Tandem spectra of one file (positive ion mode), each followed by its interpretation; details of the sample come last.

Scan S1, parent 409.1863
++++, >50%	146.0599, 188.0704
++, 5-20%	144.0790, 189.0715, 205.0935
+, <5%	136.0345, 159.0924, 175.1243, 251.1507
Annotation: Ion formula C22H25N4O4+; adduct and structure open. Elutes at 143 s.
Candidates for C11H12N2O2 [2M+H]+, with the chance of each: Tryptophan, NC(Cc1c[nH]c2ccccc12)C(=O)O 0.30; something else 0.70
Peak assignments: m/z 146.0599 C9H8NO+; m/z 159.0924 C10H11N2+; m/z 188.0704 C11H10NO2+; m/z 205.0935 C6H13N4O4+; m/z 251.1507 C12H19N4O2+

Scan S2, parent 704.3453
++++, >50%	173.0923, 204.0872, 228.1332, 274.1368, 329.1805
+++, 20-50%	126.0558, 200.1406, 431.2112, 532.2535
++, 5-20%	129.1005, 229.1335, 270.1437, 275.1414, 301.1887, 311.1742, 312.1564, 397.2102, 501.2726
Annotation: Ion C29H50N7O13+, likely [M+H]+ of C29H49N7O13; structure open. Elutes at 159 s.
Peak assignments: m/z 126.0558 C6H8NO2+; m/z 173.0923 C7H13N2O3+; m/z 228.1332 C10H18N3O3+; m/z 229.1335 C14H17N2O+; m/z 274.1368 C6H20N5O7+; m/z 311.1742 C19H23N2O2+

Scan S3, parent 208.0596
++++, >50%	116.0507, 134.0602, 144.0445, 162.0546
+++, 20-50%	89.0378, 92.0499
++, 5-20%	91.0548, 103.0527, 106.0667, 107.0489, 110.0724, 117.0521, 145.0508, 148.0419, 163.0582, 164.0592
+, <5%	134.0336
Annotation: Ion C10H10NO4+, likely [M+H]+ of C10H9NO4; structure open. Elutes at 170 s.
Candidates for C10H9NO4 [M+H]+, with the chance of each: 2-(7-hydroxy-2-oxo-1,3-dihydroindol-3-yl)acetic acid, O=C(O)CC1C(=O)Nc2c(O)cccc21 0.14; 2-(6-hydroxy-2-oxo-1,3-dihydroindol-3-yl)acetic acid, O=C(O)CC1C(=O)Nc2cc(O)ccc21 0.05; 2-(5-hydroxy-2-oxo-1,3-dihydroindol-3-yl)acetic acid, O=C(O)CC1C(=O)Nc2ccc(O)cc21 (in silico) 0.03; something else 0.78
Peak assignments: m/z 89.0378 C7H5+; m/z 91.0548 C7H7+; m/z 92.0499 C6H6N+; m/z 107.0489 C7H7O+; m/z 134.0602 C8H8NO+; m/z 144.0445 C9H6NO+; m/z 162.0546 C9H8NO2+

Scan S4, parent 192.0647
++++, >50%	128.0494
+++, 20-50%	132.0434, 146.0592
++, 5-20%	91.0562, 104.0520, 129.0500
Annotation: [M+H]+ of (2-oxo-2,3-dihydro-1H-indol-3-yl)acetic acid (C10H9NO3); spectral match. O=C1Nc2ccccc2C1CC(=O)O Ambiguous: 2-oxo-1,2,3,4-tetrahydroquinoline-4-carboxylic acid (O=C1CC(C(=O)O)c2ccccc2N1) fits too. Elutes at 192 s.
Peak assignments: m/z 128.0494 C9H6N+; m/z 146.0592 C9H8NO+

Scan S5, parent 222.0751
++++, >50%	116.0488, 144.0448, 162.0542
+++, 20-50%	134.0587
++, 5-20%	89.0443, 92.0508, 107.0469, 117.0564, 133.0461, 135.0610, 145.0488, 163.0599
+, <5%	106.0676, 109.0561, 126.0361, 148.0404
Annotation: Ion C11H12NO4+, likely [M+H]+ of C11H11NO4; structure open. Class: Indoles and derivatives. Elutes at 209 s.
Candidates for C11H11NO4 [M+H]+, with the chance of each: 3,5-dihydroxy-3-(2-oxopropyl)-1H-indol-2-one, CC(=O)CC1(O)C(=O)Nc2ccc(O)cc21 0.22; Methyl 5-hydroxyoxindole-3-acetate, COC(=O)CC1C(=O)Nc2ccc(O)cc21 0.16; (7-hydroxy-2-oxo-3,4-dihydro-1H-quinolin-3-yl) acetate, CC(=O)OC1Cc2ccc(O)cc2NC1=O 0.03; something else 0.59
Peak assignments: m/z 116.0488 C8H6N+; m/z 144.0448 C9H6NO+; m/z 162.0542 C9H8NO2+

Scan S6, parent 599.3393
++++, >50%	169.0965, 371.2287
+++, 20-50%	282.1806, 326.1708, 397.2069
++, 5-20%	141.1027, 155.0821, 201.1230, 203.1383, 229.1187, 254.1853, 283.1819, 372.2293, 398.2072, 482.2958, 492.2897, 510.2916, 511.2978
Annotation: Ion C27H47N6O9+, likely [M+H]+ of C27H46N6O9; structure open. Elutes at 215 s.
Peak assignments: m/z 141.1027 C7H13N2O+; m/z 155.0821 C7H11N2O2+; m/z 169.0965 C8H13N2O2+; m/z 201.1230 C9H17N2O3+; m/z 203.1383 C9H19N2O3+; m/z 254.1853 C13H24N3O2+; m/z 282.1806 C14H24N3O3+; m/z 326.1708 C15H24N3O5+; m/z 397.2069 C18H29N4O6+; m/z 482.2958 C23H40N5O6+; m/z 492.2897 C22H42N3O9+; m/z 510.2916 C24H40N5O7+

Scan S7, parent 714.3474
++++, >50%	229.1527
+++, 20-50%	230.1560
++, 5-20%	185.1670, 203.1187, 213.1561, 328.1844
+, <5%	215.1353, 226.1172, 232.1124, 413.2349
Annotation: Best formula C38H42F3N9O2 as [M+H]+; not identified further. Elutes at 217 s.
Peak assignments: m/z 328.1844 C16H24F2N3O2+

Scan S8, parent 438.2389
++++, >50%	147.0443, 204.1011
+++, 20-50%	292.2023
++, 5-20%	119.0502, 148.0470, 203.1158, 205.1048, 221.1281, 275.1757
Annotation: Dicoumaroyl Spermidine, C25H31N3O4, [M+H]+, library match (level 2). SMILES O=C(C=Cc1ccc(O)cc1)NCCCCNCCCNC(=O)C=Cc1ccc(O)cc1. Elutes at 222 s.
Peak assignments: m/z 147.0443 C9H7O2+ coumaroyl acylium; m/z 204.1011 C12H14NO2+ (*CCCNC(=O)C=Cc1ccc(O)cc1); m/z 221.1281 C12H17N2O2+ (*NCCCNC(=O)C=Cc1ccc(O)cc1); m/z 275.1757 C16H23N2O2+; m/z 292.2023 C16H26N3O2+

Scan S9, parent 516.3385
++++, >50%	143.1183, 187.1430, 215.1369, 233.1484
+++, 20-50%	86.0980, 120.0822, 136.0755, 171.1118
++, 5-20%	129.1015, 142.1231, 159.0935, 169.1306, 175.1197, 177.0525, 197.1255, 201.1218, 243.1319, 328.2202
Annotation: Ion C24H46N5O7+, likely [M+H]+ of C24H45N5O7; structure open. Elutes at 246 s.
Peak assignments: m/z 136.0755 C8H10NO+; m/z 142.1231 C8H16NO+; m/z 143.1183 C7H15N2O+; m/z 175.1197 C6H15N4O2+; m/z 177.0525 C8H7N3O2+•; m/z 197.1255 C5H17N4O4+; m/z 243.1319 C9H17N5O3+•; m/z 328.2202 C11H30N5O6+

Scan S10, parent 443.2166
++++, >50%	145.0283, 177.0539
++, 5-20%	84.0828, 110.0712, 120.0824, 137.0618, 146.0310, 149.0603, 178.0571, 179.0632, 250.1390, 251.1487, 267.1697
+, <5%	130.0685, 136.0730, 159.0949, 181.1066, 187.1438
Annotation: Ion formula C24H31N2O6+; adduct and structure open. Elutes at 250 s.
Peak assignments: m/z 145.0283 C9H5O2+; m/z 149.0603 C9H9O2+; m/z 177.0539 C10H9O3+; m/z 181.1066 C7H17O5+; m/z 187.1438 C9H19N2O2+; m/z 251.1487 C11H23O6+; m/z 267.1697 C14H23N2O3+

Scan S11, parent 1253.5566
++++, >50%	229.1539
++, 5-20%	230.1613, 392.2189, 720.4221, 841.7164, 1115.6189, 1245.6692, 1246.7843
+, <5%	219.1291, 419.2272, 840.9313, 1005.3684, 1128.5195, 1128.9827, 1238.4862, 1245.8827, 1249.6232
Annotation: No annotation. Elutes at 271 s.

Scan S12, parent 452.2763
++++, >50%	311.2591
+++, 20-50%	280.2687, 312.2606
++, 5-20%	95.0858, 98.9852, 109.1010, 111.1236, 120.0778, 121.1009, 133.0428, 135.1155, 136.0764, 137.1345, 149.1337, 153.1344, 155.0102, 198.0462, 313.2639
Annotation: LPE 16:1, C21H42NO7P, [M+H]+; lysophosphatidylethanolamine by its class-specific fragments. Elutes at 371 s.
Peak assignments: m/z 95.0858 C7H11+; m/z 109.1010 C8H13+; m/z 121.1009 C9H13+; m/z 136.0764 C8H10NO+; m/z 155.0102 C3H8O5P+; m/z 311.2591 C19H35O3+

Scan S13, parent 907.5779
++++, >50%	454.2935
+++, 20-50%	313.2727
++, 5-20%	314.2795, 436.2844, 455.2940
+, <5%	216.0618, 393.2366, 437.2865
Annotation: Ion formula C42H89N2O14P2+; adduct and structure open. Elutes at 395 s.
Peak assignments: m/z 313.2727 C19H37O3+

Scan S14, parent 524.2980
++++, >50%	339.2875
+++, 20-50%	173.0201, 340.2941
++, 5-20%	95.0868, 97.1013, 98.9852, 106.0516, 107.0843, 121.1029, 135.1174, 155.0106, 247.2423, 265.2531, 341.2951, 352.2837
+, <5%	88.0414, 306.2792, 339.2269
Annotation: C24H46NO9P, [M+H]+: LPS 18:1 or an isomer (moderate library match). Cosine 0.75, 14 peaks. Elutes at 398 s.
Peak assignments: m/z 155.0106 C3H8O5P+; m/z 173.0201 C3H10O6P+; m/z 265.2531 C18H33O+; m/z 339.2875 C21H39O3+; m/z 352.2837 C21H38NO3+

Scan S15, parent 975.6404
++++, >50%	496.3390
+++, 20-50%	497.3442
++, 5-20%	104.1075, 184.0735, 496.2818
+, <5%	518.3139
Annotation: Not annotated. Elutes at 405 s.

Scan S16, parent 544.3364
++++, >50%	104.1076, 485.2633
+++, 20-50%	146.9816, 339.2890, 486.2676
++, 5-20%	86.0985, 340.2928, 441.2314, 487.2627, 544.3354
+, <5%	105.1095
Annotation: Level 3: C26H52NO7P | [M+Na]+ | LPC 18:1 or isomer. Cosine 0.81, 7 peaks. Elutes at 412 s.
Peak assignments: m/z 104.1076 C5H14NO+; m/z 146.9816 C2H5NaO4P+; m/z 485.2633 C23H43NaO7P+; m/z 544.3354 C26H52NNaO7P+ (precursor)

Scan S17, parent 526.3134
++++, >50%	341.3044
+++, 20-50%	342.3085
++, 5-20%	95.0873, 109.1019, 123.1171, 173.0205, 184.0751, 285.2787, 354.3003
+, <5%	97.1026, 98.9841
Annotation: Ion formula C24H49NO9P+; adduct and structure open. Class: Glycerophospholipids. Elutes at 419 s.
Peak assignments: m/z 98.9841 H4O4P+; m/z 109.1019 C8H13+; m/z 123.1171 C9H15+; m/z 173.0205 C3H10O6P+; m/z 184.0751 C12H10NO+; m/z 285.2787 C18H37O2+; m/z 341.3044 C21H41O3+; m/z 354.3003 C21H40NO3+

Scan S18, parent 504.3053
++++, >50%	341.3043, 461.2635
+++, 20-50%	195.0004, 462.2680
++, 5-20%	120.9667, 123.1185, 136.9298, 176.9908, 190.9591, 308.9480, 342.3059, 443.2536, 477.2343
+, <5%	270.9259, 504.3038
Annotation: Tentative: LPE 18:0 (C23H48NO7P, [M+Na]+). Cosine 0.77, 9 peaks. Elutes at 433 s.
Peak assignments: m/z 341.3043 C21H41O3+; m/z 443.2536 C21H41NaO6P+; m/z 461.2635 C21H43NaO7P+; m/z 504.3038 C23H48NNaO7P+ (precursor)

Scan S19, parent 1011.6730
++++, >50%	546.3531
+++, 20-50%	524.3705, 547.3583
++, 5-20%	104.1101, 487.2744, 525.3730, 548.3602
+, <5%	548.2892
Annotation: Unassigned. Elutes at 446 s.

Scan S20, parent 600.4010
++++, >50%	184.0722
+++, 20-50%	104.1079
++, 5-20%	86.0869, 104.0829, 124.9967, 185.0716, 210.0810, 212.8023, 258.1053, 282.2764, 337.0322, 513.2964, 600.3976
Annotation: Lipid: LPC 24:4 (C32H58NO7P, [M+H]+). Double-bond position and branching are not determined. Elutes at 450 s.
Peak assignments: m/z 104.1079 C5H14NO+; m/z 184.0722 C5H15NO4P+; m/z 513.2964 C27H46O7P+; m/z 600.3976 C32H59NO7P+ (precursor)

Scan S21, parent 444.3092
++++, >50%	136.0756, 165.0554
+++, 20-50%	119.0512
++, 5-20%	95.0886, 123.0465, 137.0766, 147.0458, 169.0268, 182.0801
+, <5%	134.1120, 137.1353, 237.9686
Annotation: [M+H]+ of FA 18:2 amide of tyrosine, C27H41NO4; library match, given at the level the spectrum supports. The chain is known only by its carbons and double bonds. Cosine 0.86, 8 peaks. Elutes at 450 s.
Peak assignments: m/z 136.0756 C8H10NO+; m/z 165.0554 C9H9O3+; m/z 182.0801 C9H12NO3+

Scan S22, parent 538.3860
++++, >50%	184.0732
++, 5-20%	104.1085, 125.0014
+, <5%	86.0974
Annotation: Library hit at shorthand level: LPC 19:0 | C27H56NO7P | [M+H]+. Elutes at 468 s.
Peak assignments: m/z 86.0974 C5H12N+; m/z 184.0732 C5H15NO4P+

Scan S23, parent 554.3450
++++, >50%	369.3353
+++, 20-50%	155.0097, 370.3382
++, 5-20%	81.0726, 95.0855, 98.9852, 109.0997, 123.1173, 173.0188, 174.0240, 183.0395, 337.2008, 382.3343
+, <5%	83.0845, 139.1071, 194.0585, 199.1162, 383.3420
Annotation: Ion formula C26H53NO9P+; adduct and structure open. Elutes at 471 s.
Peak assignments: m/z 83.0845 C6H11+; m/z 95.0855 C7H11+; m/z 98.9852 H4O4P+; m/z 123.1173 C9H15+; m/z 155.0097 C3H8O5P+; m/z 194.0585 C6H13NO4P+; m/z 369.3353 C23H45O3+

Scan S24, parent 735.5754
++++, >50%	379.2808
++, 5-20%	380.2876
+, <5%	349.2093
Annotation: Ion formula C42H80NaO8+; adduct and structure open. Elutes at 495 s.
Peak assignments: m/z 379.2808 C21H40NaO4+

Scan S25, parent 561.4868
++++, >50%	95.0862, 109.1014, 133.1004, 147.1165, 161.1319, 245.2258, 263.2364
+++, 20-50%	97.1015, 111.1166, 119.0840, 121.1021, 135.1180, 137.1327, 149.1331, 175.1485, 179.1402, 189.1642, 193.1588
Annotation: Ion formula C36H65O4+; adduct and structure open. Elutes at 499 s.
Peak assignments: m/z 95.0862 C7H11+; m/z 97.1015 C7H13+; m/z 109.1014 C8H13+; m/z 111.1166 C8H15+; m/z 121.1021 C9H13+; m/z 133.1004 C10H13+; m/z 137.1327 C10H17+; m/z 147.1165 C11H15+; m/z 149.1331 C11H17+; m/z 161.1319 C12H17+; m/z 175.1485 C13H19+; m/z 189.1642 C14H21+; m/z 193.1588 C13H21O+; m/z 245.2258 C18H29+; m/z 263.2364 C18H31O+

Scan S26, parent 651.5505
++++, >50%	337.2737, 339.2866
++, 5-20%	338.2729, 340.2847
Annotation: Ion formula C38H76NaO6+; adduct and structure open. Class: Fatty Acyls. Elutes at 517 s.
Peak assignments: m/z 337.2737 C21H37O3+; m/z 339.2866 C19H40NaO3+

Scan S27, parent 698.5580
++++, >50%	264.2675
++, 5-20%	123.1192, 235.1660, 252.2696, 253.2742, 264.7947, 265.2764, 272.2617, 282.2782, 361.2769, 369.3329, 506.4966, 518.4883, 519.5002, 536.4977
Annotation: Level 3: HexCer 18:1;O2/16:1 | C40H75NO8 | [M+H]+. Elutes at 620 s.
Peak assignments: m/z 252.2696 C17H34N+; m/z 264.2675 C18H34N+; m/z 282.2782 C18H36NO+; m/z 536.4977 C38H64O+•

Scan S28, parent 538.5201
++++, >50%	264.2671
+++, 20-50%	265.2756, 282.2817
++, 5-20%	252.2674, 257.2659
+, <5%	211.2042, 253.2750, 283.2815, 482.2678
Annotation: Level 3: Cer 18:1;O2/16:0 | C34H67NO3 | [M+H]+. Elutes at 718 s.
Peak assignments: m/z 252.2674 C17H34N+; m/z 264.2671 C18H34N+

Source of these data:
Sample origin: Mus musculus
Mass spectrometer: maXis
Material: caecum
Treatment: gavage of Glycocholic acid
Health: healthy
Extract: methanol-water (7:3)
Method: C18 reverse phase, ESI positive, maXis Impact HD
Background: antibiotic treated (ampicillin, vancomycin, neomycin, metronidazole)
Study: Antibiotic Mice All Tissue
Tags: Antibiotics, Bile Acids, Mice tissue
